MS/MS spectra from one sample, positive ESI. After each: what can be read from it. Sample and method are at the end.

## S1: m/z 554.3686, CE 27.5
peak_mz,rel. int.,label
53.0393,9,C4H5+
55.0551,47,C4H7+
67.0549,49,C5H7+
69.0341,7,C4H5O+
69.0705,13,C5H9+
71.0497,58,C4H7O+
79.0548,50,C6H7+
81.0705,77,C6H9+
83.0499,42,C5H7O+
85.0654,27,C5H9O+
91.0547,91,C7H7+
93.0703,100,C7H9+
95.0496,44,C6H7O+
95.0859,47,C7H11+
97.0652,11,C6H9O+
105.0703,45,C8H9+
107.0859,30,C8H11+
109.0649,27,C7H9O+
109.1015,8,C8H13+
119.0858,28,C9H11+
131.0842,8,
133.1014,7,C10H13+
137.0966,8,C9H13O+
141.0909,7,C8H13O2+
145.1010,19,C11H13+
193.0859,25,C11H13O3+
286.2004,62,
402.8556,6,
Assignment: The ion is C30H52NO8+.

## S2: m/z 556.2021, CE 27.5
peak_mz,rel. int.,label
73.0291,4,C3H5O2+
85.0290,7,C4H5O2+
91.0547,100,C7H7+
97.0289,8,C5H5O2+
Assignment: Ion C25H34NO13+, likely [M+NH4]+ of C25H30O13; structure open.
Chance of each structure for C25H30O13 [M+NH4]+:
- O=C(OCc1ccccc1)c1cc(O)ccc1OC1OC(COC2OCC(O)C(O)C2O)C(O)C(O)C1O (in silico): 0.08
- O=C(OCc1ccccc1)c1c(O)cccc1OC1OC(COC2OCC(O)C(O)C2O)C(O)C(O)C1O (in silico): 0.05
- O=C(OCc1ccccc1)c1ccc(OC2OC(COC3OCC(O)C(O)C3O)C(O)C(O)C2O)cc1O: 0.04
- not listed: 0.83

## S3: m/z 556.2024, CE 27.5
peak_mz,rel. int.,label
55.0186,4,C3H3O+
57.0343,9,C3H5O+
61.0291,7,C2H5O2+
69.0341,16,C4H5O+
73.0290,27,C3H5O2+
81.0704,5,C6H9+
85.0289,28,C4H5O2+
91.0546,100,C7H7+
97.0287,20,C5H5O2+
115.0392,8,C5H7O3+
127.0389,7,C6H7O3+
133.0495,6,C5H9O4+
137.0595,18,C8H9O2+
145.0496,5,C6H9O4+
167.0335,4,C8H7O4+
245.0807,5,C14H13O4+
Assignment: Ion C25H34NO13+, likely [M+NH4]+ of C25H30O13; structure open.
Chance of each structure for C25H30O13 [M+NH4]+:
- O=C(OCc1ccccc1)c1cc(O)ccc1OC1OC(COC2OCC(O)C(O)C2O)C(O)C(O)C1O (in silico): 0.08
- O=C(OCc1ccccc1)c1c(O)cccc1OC1OC(COC2OCC(O)C(O)C2O)C(O)C(O)C1O (in silico): 0.05
- O=C(OCc1ccccc1)c1ccc(OC2OC(COC3OCC(O)C(O)C3O)C(O)C(O)C2O)cc1O: 0.04
- not listed: 0.83

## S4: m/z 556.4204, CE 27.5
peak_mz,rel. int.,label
55.0550,26,C4H7+
57.0342,19,C3H5O+
57.0707,67,C4H9+
67.0550,30,C5H7+
69.0705,22,C5H9+
71.0862,36,C5H11+
79.0548,34,C6H7+
81.0705,40,C6H9+
83.0861,26,C6H11+
85.1018,27,C6H13+
89.0601,21,
93.0703,63,C7H9+
95.0859,75,C7H11+
105.0702,12,C8H9+
107.0859,37,C8H11+
109.1012,16,C8H13+
117.0700,13,C9H9+
119.0855,15,C9H11+
121.1013,20,C9H13+
135.1167,75,C10H15+
145.1012,41,C11H13+
163.1115,79,C11H15O+
181.1213,14,
227.1275,73,C12H19O4+
283.1530,54,
283.2628,16,C18H35O2+
313.2732,100,C19H37O3+
521.3837,81,C31H53O6+
Assignment: Ion C31H58NO7+, likely [M+NH4]+ of C31H54O7; structure open. Class: Glycerolipids.

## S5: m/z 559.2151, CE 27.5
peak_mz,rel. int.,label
67.0549,1,C5H7+
81.0705,1,C6H9+
91.0547,1,C7H7+
93.0701,1,C7H9+
95.0497,1,C6H7O+
107.0858,1,C8H11+
121.0651,1,C8H9O+
136.0603,1,
137.0597,1,C8H9O2+
147.0440,1,C9H7O2+
159.0419,1,C8H8NaO2+
189.0520,1,C9H10NaO3+
190.0589,1,
293.1722,2,C15H26NaO4+
348.8792,1,
381.1342,1,
396.1541,1,C21H25NaO6+•
397.1619,8,C21H26NaO6+
559.2141,100,C27H36NaO11+ precursor
Assignment: Ion C27H36NaO11+, likely [M+Na]+ of C27H36O11; structure open.

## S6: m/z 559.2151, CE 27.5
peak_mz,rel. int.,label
67.0549,1,C5H7+
81.0705,1,C6H9+
91.0547,1,C7H7+
93.0701,1,C7H9+
95.0497,1,C6H7O+
107.0858,1,C8H11+
121.0651,1,C8H9O+
136.0603,1,
137.0597,1,C8H9O2+
147.0440,1,C9H7O2+
159.0419,1,C8H8NaO2+
189.0520,1,C9H10NaO3+
190.0589,1,
293.1722,2,C15H26NaO4+
348.8792,1,
381.1342,1,
396.1541,1,C21H25NaO6+•
397.1619,8,C21H26NaO6+
559.2141,100,C27H36NaO11+ precursor
Assignment: Ion C27H36NaO11+, likely [M+Na]+ of C27H36O11; structure open.

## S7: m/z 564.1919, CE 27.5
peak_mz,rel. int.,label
55.0186,19,C3H3O+
69.0342,20,C4H5O+
85.0289,20,C4H5O2+
95.0495,23,
97.0286,7,C5H5O2+
99.0442,14,C5H7O2+
105.0704,7,
113.0234,7,C5H5O3+
123.0440,48,C7H7O2+
133.0646,14,C9H9O+
140.0470,9,
141.0550,8,C7H9O3+
155.0700,19,
156.0569,6,C6H7FN3O+
157.0644,12,
161.0594,16,C10H9O2+
167.0700,21,C9H11O3+
175.0753,7,
181.0492,15,
183.0648,49,
189.0546,6,
223.0595,39,
245.0801,11,
249.0755,25,
275.0899,8,
323.0755,11,
349.0898,7,
367.1013,100,
Assignment: Level 4: C23H24F3N9O5 | [M+H]+.

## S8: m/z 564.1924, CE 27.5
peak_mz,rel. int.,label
69.0342,19,C4H5O+
85.0290,33,C4H5O2+
131.0491,31,C9H7O+
161.0592,17,C10H9O2+
167.0696,14,C9H11O3+
169.0650,7,C12H9O+
187.0388,19,C11H7O3+
189.0553,16,C11H9O3+
191.0701,44,C11H11O3+
197.0596,14,C13H9O2+
204.0412,27,C11H8O4+•
215.0713,11,C13H11O3+
218.0572,7,
219.0645,31,
229.0864,7,C14H13O3+
231.0655,8,C13H11O4+
245.0441,8,C13H9O5+
245.0815,14,C14H13O4+
247.0957,17,
257.0809,16,C15H13O4+
260.0675,32,C14H12O5+•
273.0759,7,C15H13O5+
275.0909,100,C15H15O5+
277.0704,22,C14H13O6+
287.0548,8,C15H11O6+
319.0814,35,
337.0912,100,C16H17O8+
367.1018,18,C17H19O9+
Assignment: Ion C23H34NO15+, likely [M+NH4]+ of C23H30O15; structure open.

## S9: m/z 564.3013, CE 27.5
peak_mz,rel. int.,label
55.0551,13,C4H7+
57.0343,14,C3H5O+
67.0549,19,C5H7+
69.0341,22,C4H5O+
69.0706,18,C5H9+
73.0290,27,C3H5O2+
79.0547,13,C6H7+
81.0704,71,C6H9+
85.0289,37,C4H5O2+
91.0545,19,C7H7+
93.0702,53,C7H9+
95.0859,85,C7H11+
97.0287,27,C5H5O2+
105.0702,51,C8H9+
107.0858,74,C8H11+
109.1014,35,C8H13+
119.0856,60,C9H11+
121.1011,19,C9H13+
133.1011,58,C10H13+
135.1167,42,C10H15+
147.1167,35,C11H15+
161.1324,18,C12H17+
175.1481,11,C13H19+
189.1634,100,C14H21+
217.1584,33,C15H21O+
235.1687,49,C15H23O2+
253.1790,11,
293.1714,15,
Assignment: Ion C26H46NO12+, likely [M+NH4]+ of C26H42O12; structure open.

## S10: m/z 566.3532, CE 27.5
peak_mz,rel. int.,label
67.0549,26,C5H7+
69.0706,57,C5H9+
81.0704,94,C6H9+
85.0288,24,C4H5O2+
93.0702,61,C7H9+
95.0859,44,C7H11+
99.0443,20,C5H7O2+
105.0702,52,C8H9+
107.0857,57,C8H11+
109.0649,22,C7H9O+
109.1014,72,C8H13+
119.0855,32,C9H11+
121.1012,100,C9H13+
123.1168,31,C9H15+
133.1011,76,C10H13+
135.1167,48,C10H15+
145.1010,20,C11H13+
147.1167,47,C11H15+
151.1117,88,C10H15O+
163.1113,31,C11H15O+
165.1276,19,C11H17O+
175.1115,43,C12H15O+
181.1220,44,C11H17O2+
193.1221,69,C12H17O2+
229.1431,43,C12H21O4+
333.2417,44,
351.2526,94,
387.2734,25,C21H39O6+
Assignment: Ion C27H52NO11+, likely [M+NH4]+ of C27H48O11; structure open.

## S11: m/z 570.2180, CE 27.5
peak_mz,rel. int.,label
85.0288,10,C4H5O2+
91.0547,5,C7H7+
107.0495,5,C7H7O+
119.0492,13,C8H7O+
135.0440,5,C8H7O2+
137.0596,5,C8H9O2+
147.0439,100,C9H7O2+
167.0700,7,C9H11O3+
179.0700,21,C10H11O3+
Assignment: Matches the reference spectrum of Prinsepiol-4-O-Beta-D-Glucopyranoside. Formula C26H32O13, ion [M+NH4]+, structure COc1cc(C2OCC3(O)C(c4ccc(OC5OC(CO)C(O)C(O)C5O)c(OC)c4)OCC23O)ccc1O. Regioisomers cannot be ruled out by MS2.

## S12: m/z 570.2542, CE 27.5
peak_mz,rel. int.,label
129.0697,7,C10H9+
131.0855,10,C10H11+
157.0646,4,C11H9O+
159.0803,17,C11H11O+
187.0750,11,C12H11O2+
189.0907,6,C12H13O2+
204.0780,8,
219.1012,4,C13H15O3+
231.1011,5,C14H15O3+
233.1164,5,
249.1117,100,C14H17O4+
267.1224,5,C14H19O5+
Assignment: Ion C27H40NO12+, likely [M+NH4]+ of C27H36O12; structure open. Class: Lignan glycosides.
Chance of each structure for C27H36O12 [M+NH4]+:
- Lyoniside, COc1cc(C2c3c(cc(OC)c(O)c3OC)CC(CO)C2COC2OCC(O)C(O)C2O)cc(OC)c1O: 0.23
- COc1cc(C2c3c(cc(OC)c(O)c3OC)CC(COC3OCC(O)C(O)C3O)C2CO)cc(OC)c1O (in silico): 0.06
- not listed: 0.71

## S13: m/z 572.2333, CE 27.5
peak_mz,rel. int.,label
85.0289,5,C4H5O2+
91.0546,5,C7H7+
119.0492,20,C8H7O+
137.0596,49,C8H9O2+
147.0439,100,C9H7O2+
160.0518,5,
165.0546,5,C9H9O3+
175.0751,23,C11H11O2+
179.0700,15,C10H11O3+
191.0699,5,C11H11O3+
203.0700,18,C12H11O3+
249.0903,5,
261.0905,4,C18H13O2+
277.0855,17,C18H13O3+
279.1008,5,
309.1113,17,
311.1267,4,
321.1113,8,
339.1220,18,
357.1324,8,
Assignment: Ion C26H38NO13+, likely [M+NH4]+ of C26H34O13; structure open. Class: Lignan glycosides.

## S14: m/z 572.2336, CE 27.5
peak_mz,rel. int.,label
85.0288,16,C4H5O2+
133.0284,10,C8H5O2+
137.0596,88,C8H9O2+
160.0518,15,C10H8O2+•
165.0545,19,C9H9O3+
175.0752,100,C11H11O2+
187.0750,9,C12H11O2+
191.0698,10,C11H11O3+
203.0700,52,C12H11O3+
219.0799,19,C16H11O+
221.0806,12,C12H13O4+
247.0752,13,C17H11O2+
249.0901,14,
251.1109,11,
261.0909,15,C18H13O2+
264.0773,13,
265.0852,22,
277.0851,33,
279.1008,26,
289.0854,14,C19H13O3+
297.1121,16,C18H17O4+
306.0876,9,
307.0961,17,C19H15O4+
309.1103,22,
311.1271,23,
321.1122,35,
339.1221,83,
357.1333,33,
Assignment: Ion C26H38NO13+, likely [M+NH4]+ of C26H34O13; structure open. Class: Lignan glycosides.

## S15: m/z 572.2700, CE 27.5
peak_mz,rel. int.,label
105.0701,9,C8H9+
133.0646,11,C9H9O+
137.0595,18,C8H9O2+
151.0751,11,C9H11O2+
161.0595,10,C10H9O2+
163.0750,5,C10H11O2+
167.0700,22,C9H11O3+
177.0907,100,C11H13O2+
193.0856,45,C11H13O3+
195.1013,6,C11H15O3+
221.1169,16,C13H17O3+
375.1794,7,
Assignment: Ion C27H42NO12+, likely [M+NH4]+ of C27H38O12; structure open.

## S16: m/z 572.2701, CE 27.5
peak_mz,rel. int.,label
105.0701,9,C8H9+
131.0490,5,C9H7O+
133.0646,13,C9H9O+
137.0595,31,C8H9O2+
151.0752,12,C9H11O2+
161.0594,10,C10H9O2+
163.0752,8,C10H11O2+
167.0700,30,C9H11O3+
175.0753,4,C11H11O2+
177.0907,100,C11H13O2+
193.0857,48,C11H13O3+
195.1012,5,C11H15O3+
221.1169,16,C13H17O3+
357.1692,5,
375.1796,8,C21H27O6+
Assignment: Ion C27H42NO12+, likely [M+NH4]+ of C27H38O12; structure open.

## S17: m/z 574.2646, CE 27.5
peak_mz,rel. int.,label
91.0546,24,C7H7+
107.0494,12,C7H7O+
119.0492,23,C8H7O+
121.0650,10,C8H9O+
129.0697,11,C10H9+
137.0596,100,C8H9O2+
147.0440,19,C9H7O2+
151.0752,45,C9H11O2+
161.0595,94,C10H9O2+
161.0958,19,C11H13O+
175.0751,28,C11H11O2+
189.0907,48,C12H13O2+
195.0804,13,C14H11O+
207.1015,27,C12H15O3+
219.0802,13,C16H11O+
219.1014,36,C13H15O3+
225.0909,12,C15H13O2+
253.0852,21,
265.0854,18,C17H13O3+
279.1006,12,
285.1122,12,C17H17O4+
297.1117,28,C18H17O4+
311.1270,12,
329.1378,34,C19H21O5+
331.1529,15,
355.1532,21,
367.1529,10,
479.2054,10,
Assignment: Ion C30H40NO10+, likely [M+NH4]+ of C30H36O10; structure open.
Chance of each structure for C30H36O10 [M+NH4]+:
- COc1cc(C(O)C(CO)Oc2ccc(C3Oc4c(OC)cc(CCCO)cc4C3CO)cc2OC)ccc1O: 0.38
- not listed: 0.62

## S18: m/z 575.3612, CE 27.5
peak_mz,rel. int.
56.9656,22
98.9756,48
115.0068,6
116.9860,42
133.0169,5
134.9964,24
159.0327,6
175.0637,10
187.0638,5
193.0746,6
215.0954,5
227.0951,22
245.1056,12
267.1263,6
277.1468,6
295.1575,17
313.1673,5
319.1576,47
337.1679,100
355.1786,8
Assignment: No annotation.

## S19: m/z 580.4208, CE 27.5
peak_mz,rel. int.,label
55.0551,42,C4H7+
57.0343,30,C3H5O+
67.0550,77,C5H7+
69.0706,33,C5H9+
79.0547,72,C6H7+
81.0341,48,C5H5O+
81.0704,100,C6H9+
83.0496,28,C5H7O+
83.0859,22,C6H11+
85.0290,22,C4H5O2+
91.0546,67,C7H7+
93.0703,97,C7H9+
95.0495,37,C6H7O+
95.0858,48,C7H11+
105.0702,50,C8H9+
107.0858,57,C8H11+
109.1011,24,C8H13+
119.0858,43,C9H11+
121.1012,40,C9H13+
131.0853,28,C10H11+
133.1013,20,C10H13+
145.1011,21,C11H13+
147.1165,26,C11H15+
193.1221,26,C12H17O2+
211.1325,32,C12H19O3+
285.1684,27,
335.2573,68,
545.3825,48,
Assignment: Ion C33H58NO7+, likely [M+NH4]+ of C33H54O7; structure open.

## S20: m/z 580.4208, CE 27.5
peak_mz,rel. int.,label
55.0551,42,C4H7+
57.0343,30,C3H5O+
67.0550,77,C5H7+
69.0706,33,C5H9+
79.0547,72,C6H7+
81.0341,48,C5H5O+
81.0704,100,C6H9+
83.0496,28,C5H7O+
83.0859,22,C6H11+
85.0290,22,C4H5O2+
91.0546,67,C7H7+
93.0703,97,C7H9+
95.0495,37,C6H7O+
95.0858,48,C7H11+
105.0702,50,C8H9+
107.0858,57,C8H11+
109.1011,24,C8H13+
119.0858,43,C9H11+
121.1012,40,C9H13+
131.0853,28,C10H11+
133.1013,20,C10H13+
145.1011,21,C11H13+
147.1165,26,C11H15+
193.1221,26,C12H17O2+
211.1325,32,C12H19O3+
285.1684,27,
335.2573,68,
545.3825,48,
Assignment: Ion C33H58NO7+, likely [M+NH4]+ of C33H54O7; structure open.

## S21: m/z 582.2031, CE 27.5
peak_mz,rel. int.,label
85.0290,18,C4H5O2+
105.0702,44,C8H9+
115.0542,10,C9H7+
133.0647,54,C9H9O+
145.0648,10,C10H9O+
157.0648,10,C11H9O+
161.0596,100,C10H9O2+
167.0704,24,C9H11O3+
175.0387,9,C10H7O3+
187.0752,15,C12H11O2+
193.0858,47,C11H13O3+
205.0859,10,C12H13O3+
207.0648,16,C11H11O4+
219.0660,9,C12H11O4+
231.0287,9,C12H7O5+
231.0647,10,C13H11O4+
233.0795,11,
245.0812,11,C14H13O4+
247.0595,10,
251.0910,15,C13H15O5+
259.0599,64,C14H11O5+
261.0761,13,C14H13O5+
275.0899,13,
277.0704,19,C14H13O6+
307.0801,14,
325.0911,15,
367.1028,9,
385.1122,37,C17H21O10+
Assignment: Ion C23H36NO16+, likely [M+NH4]+ of C23H32O16; structure open.

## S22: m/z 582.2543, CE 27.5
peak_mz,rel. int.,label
69.0341,14,C4H5O+
81.0340,13,C5H5O+
81.0704,6,C6H9+
85.0289,15,C4H5O2+
91.0545,4,C7H7+
93.0701,5,C7H9+
95.0857,4,C7H11+
97.0287,6,C5H5O2+
103.0545,8,C8H7+
109.0286,10,C6H5O2+
117.0699,5,C9H9+
121.1012,4,C9H13+
127.0389,9,C6H7O3+
131.0491,19,C9H7O+
137.0596,43,C8H9O2+
151.0753,20,C9H11O2+
161.0596,6,C10H9O2+
163.0751,33,C10H11O2+
175.0749,6,C11H11O2+
177.0908,100,C11H13O2+
189.0905,5,C12H13O2+
221.1165,11,
255.1010,4,C16H15O3+
287.1274,5,C17H19O4+
313.1420,4,
331.1537,24,C19H23O5+
343.1539,7,C20H23O5+
367.2467,6,
Assignment: Ion C28H40NO12+, likely [M+NH4]+ of C28H36O12; structure open.
Chance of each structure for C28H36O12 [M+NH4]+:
- COc1cc(C2Oc3c(OC)cc(CCCO)cc3C2COC2OC(COC(C)=O)C(O)C(O)C2O)ccc1O (in silico): 0.11
- not listed: 0.89

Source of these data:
Species named by the depositors: Illicium henryi
Acquired on: Q Exactive
Study: Reference metabolome of Illicium henryi, several tissues, redundant spectra removed
